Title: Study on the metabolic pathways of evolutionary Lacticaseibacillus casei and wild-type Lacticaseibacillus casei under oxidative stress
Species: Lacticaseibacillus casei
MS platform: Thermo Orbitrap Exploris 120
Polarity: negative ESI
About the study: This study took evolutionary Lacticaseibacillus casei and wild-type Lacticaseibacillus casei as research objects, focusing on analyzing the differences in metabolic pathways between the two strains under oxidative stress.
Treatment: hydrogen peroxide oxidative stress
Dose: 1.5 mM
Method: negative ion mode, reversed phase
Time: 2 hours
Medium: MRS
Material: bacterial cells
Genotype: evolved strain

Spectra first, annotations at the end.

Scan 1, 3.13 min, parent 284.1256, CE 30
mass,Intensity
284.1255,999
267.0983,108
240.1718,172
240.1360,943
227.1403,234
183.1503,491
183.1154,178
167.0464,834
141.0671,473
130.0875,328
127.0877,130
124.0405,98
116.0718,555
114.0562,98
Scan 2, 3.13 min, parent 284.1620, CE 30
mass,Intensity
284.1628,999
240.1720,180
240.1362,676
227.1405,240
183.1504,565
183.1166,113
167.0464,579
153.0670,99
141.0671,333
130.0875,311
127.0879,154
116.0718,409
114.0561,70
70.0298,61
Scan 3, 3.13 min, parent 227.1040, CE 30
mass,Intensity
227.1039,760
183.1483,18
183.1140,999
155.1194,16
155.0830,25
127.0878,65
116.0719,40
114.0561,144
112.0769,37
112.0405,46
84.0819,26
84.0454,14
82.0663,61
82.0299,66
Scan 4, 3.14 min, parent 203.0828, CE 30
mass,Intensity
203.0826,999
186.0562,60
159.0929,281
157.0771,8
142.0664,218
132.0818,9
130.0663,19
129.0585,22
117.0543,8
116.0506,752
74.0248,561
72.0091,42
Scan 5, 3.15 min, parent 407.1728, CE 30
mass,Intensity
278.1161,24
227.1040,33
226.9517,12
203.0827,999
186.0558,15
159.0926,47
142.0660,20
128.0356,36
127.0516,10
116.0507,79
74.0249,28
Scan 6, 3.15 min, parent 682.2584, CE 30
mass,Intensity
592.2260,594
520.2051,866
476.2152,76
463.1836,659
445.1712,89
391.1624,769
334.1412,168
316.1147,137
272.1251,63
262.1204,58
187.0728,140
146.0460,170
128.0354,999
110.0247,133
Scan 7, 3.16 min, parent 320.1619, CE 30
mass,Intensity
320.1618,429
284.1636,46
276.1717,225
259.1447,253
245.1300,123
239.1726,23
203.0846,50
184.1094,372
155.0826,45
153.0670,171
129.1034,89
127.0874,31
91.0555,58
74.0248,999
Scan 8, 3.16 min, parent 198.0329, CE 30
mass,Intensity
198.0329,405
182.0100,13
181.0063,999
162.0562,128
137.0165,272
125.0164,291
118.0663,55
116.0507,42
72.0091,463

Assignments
1 (284.1256): Composition C12H18N3O5-; not identified further. Likely class: Carboxylic acids and derivatives. Estimated probability 1.00.
2 (284.1620): Fragments: 240.1362 C11H18N3O3-, 183.1504 C10H19N2O-, 167.0464 C7H7N2O3-, 141.0671 C6H9N2O2-, 130.0875 C6H12NO2-, 116.0718 C5H10NO2-. Ion C13H22N3O4-, likely [M-H]- of C13H23N3O4; structure open. Estimated probability 0.99.
Chance of each structure for C13H23N3O4 [M-H]-: Gly-Pro-Ile, CCC(C)C(NC(=O)C1CCCN1C(=O)CN)C(=O)O, p=10%; something else, p=90%
3 (227.1040): Composition C10H15N2O4-; not identified further. Likely class: Carboxylic acids and derivatives. May be an in-source fragment.
4 (203.0828): [M-H]- of Tryptophan (C11H12N2O2); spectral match. NC(Cc1c[nH]c2ccccc12)C(=O)O. (Indoles and derivatives)
5 (407.1728): Peaks explained: 203.0827 C11H11N2O2-, 159.0926 C10H11N2-, 116.0507 C8H6N-. Composition C22H23N4O4-; not identified further. Likely class: Carboxylic acids and derivatives. Estimated probability 0.99.
6 (682.2584): Ion C29H40N5O14-, likely [M-H]- of C29H41N5O14; structure open. Likely class: Carboxylic acids and derivatives.
Chance of each structure for C29H41N5O14 [M-H]-: O=C(O)CCC(NC(=O)CNC(=O)C1CC(O)CN1C(=O)C(Cc1ccccc1)NC(=O)CNCC(=O)C(O)C(O)C(O)CO)C(=O)O (in silico), p=21%; something else, p=79%
7 (320.1619): Fragment formulas: 184.1094 C8H14N3O2-, 74.0248 C2H4NO2-. Composition C16H22N3O4-; not identified further. Likely class: Polypeptides. Estimated probability 1.00.
8 (198.0329): Main product ions: 181.0063 C9H6ClO2-, 137.0165 C8H6Cl-, 125.0164 C7H6Cl-, 72.0091 C2H2NO2-. Composition C9H9ClNO2-; not identified further. Likely class: Carboxylic acids and derivatives. Estimated probability 1.00.
